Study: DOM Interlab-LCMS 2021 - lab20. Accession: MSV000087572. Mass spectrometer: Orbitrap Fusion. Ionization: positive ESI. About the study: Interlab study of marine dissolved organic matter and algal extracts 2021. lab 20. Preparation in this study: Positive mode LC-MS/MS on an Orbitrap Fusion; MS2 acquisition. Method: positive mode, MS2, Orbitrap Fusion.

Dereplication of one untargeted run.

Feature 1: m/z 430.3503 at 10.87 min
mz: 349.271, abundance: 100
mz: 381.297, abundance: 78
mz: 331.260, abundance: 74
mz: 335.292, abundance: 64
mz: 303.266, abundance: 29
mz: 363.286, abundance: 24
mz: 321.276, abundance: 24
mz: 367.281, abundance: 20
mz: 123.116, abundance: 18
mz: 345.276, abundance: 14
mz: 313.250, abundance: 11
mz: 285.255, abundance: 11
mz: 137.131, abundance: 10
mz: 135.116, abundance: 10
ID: Likely formula C24H44O5 ([M+NH4]+, ion C24H48NO5+).
Peak assignments: 381.297: C23H41O4+ (loss of CH7NO); 367.281: C22H39O4+ (loss of C2H9NO); 363.286: C23H39O3+ (loss of CH9NO2); 349.271: C22H37O3+ (loss of C2H11NO2); 345.276: C23H37O2+ (loss of CH11NO3); 335.292: C22H39O2+ (loss of C2H9NO3); 331.260: C22H35O2+ (loss of C2H13NO3); 321.276: C21H37O2+; 313.250: C22H33O+; 303.266: C21H35O+; 285.255: C21H33+; 137.131: C10H17+; 135.116: C10H15+; 123.116: C9H15+

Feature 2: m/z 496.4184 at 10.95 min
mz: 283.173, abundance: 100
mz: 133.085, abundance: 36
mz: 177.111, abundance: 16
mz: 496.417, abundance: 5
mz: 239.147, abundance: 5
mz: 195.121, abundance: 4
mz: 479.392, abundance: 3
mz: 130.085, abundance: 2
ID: Likely formula C26H54O7 ([M+NH4]+, ion C26H58NO7+).
Peak assignments: 496.417: C26H58NO7+ (precursor); 283.173: C12H27O7+; 239.147: C10H23O6+
Chance of each structure for C26H54O7 [M+NH4]+: 3,6,9,12,15,18-Hexaoxadotriacontan-1-ol, CCCCCCCCCCCCCCOCCOCCOCCOCCOCCOCCO 0.43; CCCCCCCCCCCCC(C)OCCOCCOCCOCCOCCOCCO (in silico) 0.07; none of these 0.50

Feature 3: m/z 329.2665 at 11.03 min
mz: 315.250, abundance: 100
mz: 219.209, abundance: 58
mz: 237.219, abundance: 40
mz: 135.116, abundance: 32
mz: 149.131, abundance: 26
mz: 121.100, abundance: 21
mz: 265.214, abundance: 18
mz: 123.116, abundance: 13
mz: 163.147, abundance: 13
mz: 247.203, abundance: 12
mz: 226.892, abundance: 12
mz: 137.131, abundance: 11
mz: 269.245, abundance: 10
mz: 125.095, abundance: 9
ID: Likely formula C19H36O4 ([M+H]+, ion C19H37O4+).
Peak assignments: 315.250: C18H35O4+ (loss of CH2); 269.245: C17H33O2+ (loss of C2H4O2); 265.214: C17H29O2+ (loss of C2H8O2); 247.203: C17H27O+ (loss of C2H10O3); 237.219: C16H29O+ (loss of C3H8O3); 219.209: C16H27+; 163.147: C12H19+; 149.131: C11H17+; 137.131: C10H17+; 135.116: C10H15+; 125.095: C8H13O+; 123.116: C9H15+; 121.100: C9H13+

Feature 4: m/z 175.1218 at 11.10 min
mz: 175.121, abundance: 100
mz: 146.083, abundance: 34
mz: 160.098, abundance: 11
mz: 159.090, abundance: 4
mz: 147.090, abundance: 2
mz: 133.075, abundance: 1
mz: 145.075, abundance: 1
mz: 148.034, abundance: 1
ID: Likely formula C11H14N2 ([M+H]+, ion C11H15N2+).
Peak assignments: 175.121: C11H15N2+ (precursor); 160.098: C10H12N2+•; 159.090: C10H11N2+ (loss of CH4); 147.090: C9H11N2+ (loss of C2H4); 146.083: C9H10N2+•
Chance of each structure: 6-methyl-2-propyl-1H-benzimidazole, CCCc1nc2ccc(C)cc2[nH]1 as [M+H]+ 0.19; 1-ethyl-2,3-dimethylbenzimidazol-3-ium, CCn1c(C)[n+](C)c2ccccc21 as [M]+ 0.03; none of these 0.78

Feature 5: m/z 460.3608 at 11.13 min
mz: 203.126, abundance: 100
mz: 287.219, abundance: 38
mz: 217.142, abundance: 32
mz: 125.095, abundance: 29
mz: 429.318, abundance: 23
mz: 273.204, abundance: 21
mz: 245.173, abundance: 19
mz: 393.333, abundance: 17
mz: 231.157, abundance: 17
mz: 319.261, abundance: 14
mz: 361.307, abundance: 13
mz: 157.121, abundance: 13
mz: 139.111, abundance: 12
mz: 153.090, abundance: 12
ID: Likely formula C25H46O6 ([M+NH4]+, ion C25H50NO6+).
Peak assignments: 429.318: C24H45O6+ (loss of CH5N); 361.307: C24H41O2+ (loss of CH9NO4); 287.219: C16H31O4+; 273.204: C15H29O4+; 245.173: C13H25O4+; 231.157: C12H23O4+; 217.142: C11H21O4+; 203.126: C10H19O4+; 157.121: C9H17O2+; 153.090: C9H13O2+; 139.111: C9H15O+; 125.095: C8H13O+

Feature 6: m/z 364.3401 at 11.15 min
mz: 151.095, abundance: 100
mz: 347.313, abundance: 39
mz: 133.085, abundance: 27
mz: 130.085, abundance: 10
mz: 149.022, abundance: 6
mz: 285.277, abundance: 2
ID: Likely formula C20H42O4 ([M+NH4]+, ion C20H46NO4+). Likely class: Organooxygen compounds.
Peak assignments: 347.313: C20H43O4+ (loss of NH3); 151.095: C6H15O4+
Chance of each structure for C20H42O4 [M+NH4]+: 2-[2-(2-tetradecoxyethoxy)ethoxy]ethanol, CCCCCCCCCCCCCCOCCOCCOCCO 0.45; CCC(C)CCCCCCCCCCOCCOCCOCCO (in silico) 0.03; none of these 0.52

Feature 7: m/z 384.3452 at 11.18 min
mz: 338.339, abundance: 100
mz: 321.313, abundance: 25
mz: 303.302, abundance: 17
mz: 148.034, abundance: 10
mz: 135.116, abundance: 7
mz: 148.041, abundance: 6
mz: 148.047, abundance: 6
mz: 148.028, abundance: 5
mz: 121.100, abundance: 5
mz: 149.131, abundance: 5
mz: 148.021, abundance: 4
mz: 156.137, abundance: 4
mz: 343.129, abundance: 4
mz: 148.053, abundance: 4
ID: Tentative composition C23H46NO3+.
Peak assignments: 338.339: C22H44NO+ (loss of CH2O2); 321.313: C22H41O+ (loss of CH5NO2); 303.302: C22H39+ (loss of CH7NO3); 149.131: C11H17+; 135.116: C10H15+; 121.100: C9H13+

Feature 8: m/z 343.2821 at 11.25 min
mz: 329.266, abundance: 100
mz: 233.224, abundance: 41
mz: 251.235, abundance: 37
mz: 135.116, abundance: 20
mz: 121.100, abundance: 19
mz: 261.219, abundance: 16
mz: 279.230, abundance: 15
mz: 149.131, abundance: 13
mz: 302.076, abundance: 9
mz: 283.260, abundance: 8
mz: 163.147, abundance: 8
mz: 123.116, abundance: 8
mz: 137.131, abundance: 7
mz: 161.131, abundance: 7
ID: Likely formula C20H38O4 ([M+H]+, ion C20H39O4+).
Peak assignments: 329.266: C19H37O4+ (loss of CH2); 283.260: C18H35O2+ (loss of C2H4O2); 279.230: C18H31O2+ (loss of C2H8O2); 261.219: C18H29O+ (loss of C2H10O3); 251.235: C17H31O+ (loss of C3H8O3); 233.224: C17H29+; 163.147: C12H19+; 161.131: C12H17+; 149.131: C11H17+; 137.131: C10H17+; 135.116: C10H15+; 123.116: C9H15+; 121.100: C9H13+
Chance of each structure for C20H38O4 [M+H]+: Dimethyl octadecanedioate, COC(=O)CCCCCCCCCCCCCCCCC(=O)OC 0.06; none of these 0.94

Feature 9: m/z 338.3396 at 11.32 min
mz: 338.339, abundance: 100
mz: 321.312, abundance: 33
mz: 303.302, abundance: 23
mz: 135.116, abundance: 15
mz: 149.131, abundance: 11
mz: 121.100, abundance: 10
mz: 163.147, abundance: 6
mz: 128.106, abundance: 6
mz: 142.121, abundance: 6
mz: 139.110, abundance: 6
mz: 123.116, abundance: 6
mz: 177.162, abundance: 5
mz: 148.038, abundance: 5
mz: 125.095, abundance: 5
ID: [M+H]+ of C22H43NO. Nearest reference: FA 22:1 amide; the fit is partial.
Peak assignments: 338.339: C22H44NO+ (precursor); 321.312: C22H41O+ (loss of NH3); 303.302: C22H39+ (loss of H2O + NH3); 177.162: C13H21+; 163.147: C12H19+; 149.131: C11H17+; 142.121: C8H16NO+; 139.110: C9H15O+; 135.116: C10H15+; 128.106: C7H14NO+; 123.116: C9H15+; 121.100: C9H13+

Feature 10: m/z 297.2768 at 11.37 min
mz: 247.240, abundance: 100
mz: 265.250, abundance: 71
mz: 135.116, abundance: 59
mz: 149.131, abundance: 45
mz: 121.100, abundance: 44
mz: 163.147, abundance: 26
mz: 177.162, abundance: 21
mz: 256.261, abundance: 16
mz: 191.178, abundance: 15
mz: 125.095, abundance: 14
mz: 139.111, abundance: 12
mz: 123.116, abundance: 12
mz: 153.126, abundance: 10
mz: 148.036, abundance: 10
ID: The ion is C19H37O2+.
Peak assignments: 265.250: C18H33O+ (loss of CH4O); 247.240: C18H31+ (loss of CH6O2); 163.147: C12H19+; 153.126: C10H17O+; 149.131: C11H17+; 139.111: C9H15O+; 135.116: C10H15+; 125.095: C8H13O+; 123.116: C9H15+; 121.100: C9H13+

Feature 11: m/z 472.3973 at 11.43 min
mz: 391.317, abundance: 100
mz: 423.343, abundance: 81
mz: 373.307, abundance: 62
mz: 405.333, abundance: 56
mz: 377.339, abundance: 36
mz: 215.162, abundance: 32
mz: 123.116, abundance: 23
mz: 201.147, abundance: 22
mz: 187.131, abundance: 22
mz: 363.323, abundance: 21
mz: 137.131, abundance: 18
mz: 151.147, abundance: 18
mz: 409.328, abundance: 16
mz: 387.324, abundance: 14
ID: Likely formula C27H50O5 ([M+NH4]+, ion C27H54NO5+).
Peak assignments: 423.343: C26H47O4+ (loss of CH7NO); 409.328: C25H45O4+ (loss of C2H9NO); 405.333: C26H45O3+ (loss of CH9NO2); 391.317: C25H43O3+ (loss of C2H11NO2); 377.339: C25H45O2+ (loss of C2H9NO3); 373.307: C25H41O2+ (loss of C2H13NO3); 363.323: C24H43O2+; 215.162: C12H23O3+; 201.147: C11H21O3+; 187.131: C10H19O3+; 151.147: C11H19+; 137.131: C10H17+; 123.116: C9H15+

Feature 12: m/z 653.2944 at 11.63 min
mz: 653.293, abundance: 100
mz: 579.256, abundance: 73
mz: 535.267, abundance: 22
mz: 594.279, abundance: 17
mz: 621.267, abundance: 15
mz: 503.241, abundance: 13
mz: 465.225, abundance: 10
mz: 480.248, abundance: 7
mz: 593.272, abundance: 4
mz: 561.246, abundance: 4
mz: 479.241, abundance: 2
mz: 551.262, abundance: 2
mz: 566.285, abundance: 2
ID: Likely formula C37H40N4O7 ([M+H]+, ion C37H41N4O7+).
Peak assignments: 653.293: C37H41N4O7+ (precursor); 621.267: C36H37N4O6+ (loss of CH4O); 579.256: C34H35N4O5+ (loss of C3H6O2); 535.267: C33H35N4O3+; 503.241: C32H31N4O2+; 480.248: C32H34NO3+; 465.225: C29H29N4O2+
Chance of each structure for C37H40N4O7 [M+H]+: C=Cc1c(C)c2cc3nc(c4c5nc(cc6[nH]c(cc1[nH]2)c(C)c6CC)C(C)=C5C(=O)OC4(OC)C(=O)OC)C(CCC(=O)OC)C3C 0.30; C=Cc1c2[nH]c(c1C)C=C1N=C(C(=C(O)C(=O)OC)C3=NC(=CC4=NC(=C2)C(C)=C4CC)C(C)=C3C(=O)OC)C(CCC(=O)OC)C1C 0.24; CCC1=C(C=O)c2cc3[nH]c(cc4nc(c5c6[nH]c(cc1n2)c(C)c6C(=O)C5(OC)C(=O)OC)C(CCC(=O)OC)C4C)c(C)c3CC (in silico) 0.03; none of these 0.43

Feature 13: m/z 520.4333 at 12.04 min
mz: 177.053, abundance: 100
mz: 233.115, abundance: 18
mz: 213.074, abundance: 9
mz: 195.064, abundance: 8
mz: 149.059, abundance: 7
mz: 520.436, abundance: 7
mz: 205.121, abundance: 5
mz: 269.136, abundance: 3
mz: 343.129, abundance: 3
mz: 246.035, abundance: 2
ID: Likely formula C32H54O4 ([M+NH4]+, ion C32H58NO4+).
Peak assignments: 520.436: C32H58NO4+ (precursor); 233.115: C14H17O3+; 205.121: C13H17O2+; 195.064: C10H11O4+; 177.053: C10H9O3+; 149.059: C9H9O2+

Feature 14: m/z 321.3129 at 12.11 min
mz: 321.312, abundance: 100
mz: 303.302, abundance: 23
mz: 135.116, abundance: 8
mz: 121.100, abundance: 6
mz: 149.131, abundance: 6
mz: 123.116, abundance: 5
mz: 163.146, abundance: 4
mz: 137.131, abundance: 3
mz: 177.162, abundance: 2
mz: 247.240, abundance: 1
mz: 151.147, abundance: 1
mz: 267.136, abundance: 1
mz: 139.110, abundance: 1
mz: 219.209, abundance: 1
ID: The ion is C22H41O+.
Peak assignments: 321.312: C22H41O+ (precursor); 303.302: C22H39+ (loss of H2O); 247.240: C18H31+ (loss of C4H10O); 219.209: C16H27+; 177.162: C13H21+; 163.146: C12H19+; 151.147: C11H19+; 149.131: C11H17+; 139.110: C9H15O+; 137.131: C10H17+; 135.116: C10H15+; 123.116: C9H15+; 121.100: C9H13+

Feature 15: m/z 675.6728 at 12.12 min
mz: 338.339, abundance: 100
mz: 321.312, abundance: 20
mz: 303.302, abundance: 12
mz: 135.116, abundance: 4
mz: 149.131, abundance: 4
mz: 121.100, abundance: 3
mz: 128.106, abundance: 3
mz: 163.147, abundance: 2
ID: The ion is C44H87N2O2+.
Peak assignments: 338.339: C22H44NO+; 321.312: C22H41O+; 303.302: C22H39+; 149.131: C11H17+; 135.116: C10H15+

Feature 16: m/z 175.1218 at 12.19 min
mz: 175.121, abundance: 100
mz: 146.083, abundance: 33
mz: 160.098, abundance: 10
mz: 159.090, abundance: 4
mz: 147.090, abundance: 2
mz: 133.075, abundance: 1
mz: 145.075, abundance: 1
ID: Likely formula C11H14N2 ([M+H]+, ion C11H15N2+).
Peak assignments: 175.121: C11H15N2+ (precursor); 160.098: C10H12N2+•; 159.090: C10H11N2+ (loss of CH4); 147.090: C9H11N2+ (loss of C2H4); 146.083: C9H10N2+•
Chance of each structure: 6-methyl-2-propyl-1H-benzimidazole, CCCc1nc2ccc(C)cc2[nH]1 as [M+H]+ 0.19; 1-ethyl-2,3-dimethylbenzimidazol-3-ium, CCn1c(C)[n+](C)c2ccccc21 as [M]+ 0.03; none of these 0.78

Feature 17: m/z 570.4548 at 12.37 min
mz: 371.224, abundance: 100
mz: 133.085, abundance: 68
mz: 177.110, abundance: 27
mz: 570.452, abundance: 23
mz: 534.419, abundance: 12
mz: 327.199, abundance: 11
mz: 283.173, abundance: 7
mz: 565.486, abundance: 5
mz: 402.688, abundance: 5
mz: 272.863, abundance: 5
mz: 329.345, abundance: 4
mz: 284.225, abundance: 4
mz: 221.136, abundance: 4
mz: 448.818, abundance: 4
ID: Likely formula C29H60O9 ([M+NH4]+, ion C29H64NO9+).
Peak assignments: 570.452: C29H64NO9+ (precursor); 371.224: C16H35O9+; 327.199: C14H31O8+; 283.173: C12H27O7+; 221.136: C10H21O5+; 177.110: C8H17O4+; 133.085: C6H13O3+
Chance of each structure for C29H60O9 [M+NH4]+: CCCCCCCCCCCC(C)OCCOCCOCCOCCOCCOCCOCCOCCO 0.23; CCCCCCCCCCCCCOCCOCCOCCOCCOCCOCCOCCOCCO 0.06; CCCCCCC(CCCCCC)OCCOCCOCCOCCOCCOCCOCCOCCO (in silico) 0.03; none of these 0.68

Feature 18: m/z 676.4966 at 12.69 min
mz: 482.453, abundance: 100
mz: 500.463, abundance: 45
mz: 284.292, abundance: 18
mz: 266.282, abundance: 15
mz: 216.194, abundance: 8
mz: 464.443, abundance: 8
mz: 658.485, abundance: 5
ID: Likely formula C36H69NO10 ([M+H]+, ion C36H70NO10+).
Peak assignments: 658.485: C36H68NO9+ (loss of H2O); 500.463: C30H62NO4+; 482.453: C30H60NO3+; 464.443: C30H58NO2+; 284.292: C18H38NO+; 266.282: C18H36N+; 216.194: C12H26NO2+
Chance of each structure for C36H69NO10 [M+H]+: CCCCCCCCCCCCCCCC(O)C(COC1OC(C(=O)O)C(O)C(O)C1O)NC(=O)C(O)CCCCCCCCCC (in silico) 0.19; none of these 0.81

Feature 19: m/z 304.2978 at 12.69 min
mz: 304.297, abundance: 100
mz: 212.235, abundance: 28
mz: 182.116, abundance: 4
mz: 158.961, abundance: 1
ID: The ion is C21H38N+. Likely class: Benzene and substituted derivatives.
Peak assignments: 304.297: C21H38N+ (precursor); 212.235: C14H30N+ (loss of C7H8)

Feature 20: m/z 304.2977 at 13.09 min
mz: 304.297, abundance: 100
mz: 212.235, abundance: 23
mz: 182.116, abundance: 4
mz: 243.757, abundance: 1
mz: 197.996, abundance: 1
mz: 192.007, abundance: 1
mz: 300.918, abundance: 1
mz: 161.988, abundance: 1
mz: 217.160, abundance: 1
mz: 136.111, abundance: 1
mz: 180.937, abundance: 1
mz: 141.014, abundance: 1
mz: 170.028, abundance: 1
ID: The ion is C21H38N+.
Peak assignments: 304.297: C21H38N+ (precursor); 212.235: C14H30N+ (loss of C7H8)

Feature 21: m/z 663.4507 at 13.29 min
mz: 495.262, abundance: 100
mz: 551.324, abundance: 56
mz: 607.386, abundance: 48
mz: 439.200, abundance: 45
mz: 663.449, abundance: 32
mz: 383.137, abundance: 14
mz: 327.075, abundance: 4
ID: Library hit: Tris(2,4-di-tert-butylphenyl)phosphate; C42H63O4P; [M+H]+; CC(C)(C)c1ccc(OP(=O)(Oc2ccc(C(C)(C)C)cc2C(C)(C)C)Oc2ccc(C(C)(C)C)cc2C(C)(C)C)c(C(C)(C)C)c1.
Peak assignments: 663.449: C42H64O4P+ (precursor); 607.386: C38H56O4P+ (loss of C4H8); 551.324: C34H48O4P+; 495.262: C30H40O4P+; 439.200: C26H32O4P+; 383.137: C22H24O4P+

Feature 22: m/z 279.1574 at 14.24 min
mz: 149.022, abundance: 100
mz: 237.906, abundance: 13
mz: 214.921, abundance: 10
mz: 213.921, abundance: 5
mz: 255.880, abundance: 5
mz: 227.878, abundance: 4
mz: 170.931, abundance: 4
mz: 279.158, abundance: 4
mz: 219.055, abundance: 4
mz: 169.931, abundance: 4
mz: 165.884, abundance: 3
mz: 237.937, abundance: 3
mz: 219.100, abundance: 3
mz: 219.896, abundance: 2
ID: Likely formula C16H22O4 ([M+H]+, ion C16H23O4+). Likely class: Benzene and substituted derivatives.
Peak assignments: 279.158: C16H23O4+ (precursor); 149.022: C8H5O3+
Chance of each structure for C16H22O4 [M+H]+: Dibutyl phthalate, CCCCOC(=O)c1ccccc1C(=O)OCCCC 0.09; Diisobutyl phthalate, CC(C)COC(=O)c1ccccc1C(=O)OCC(C)C 0.04; none of these 0.87
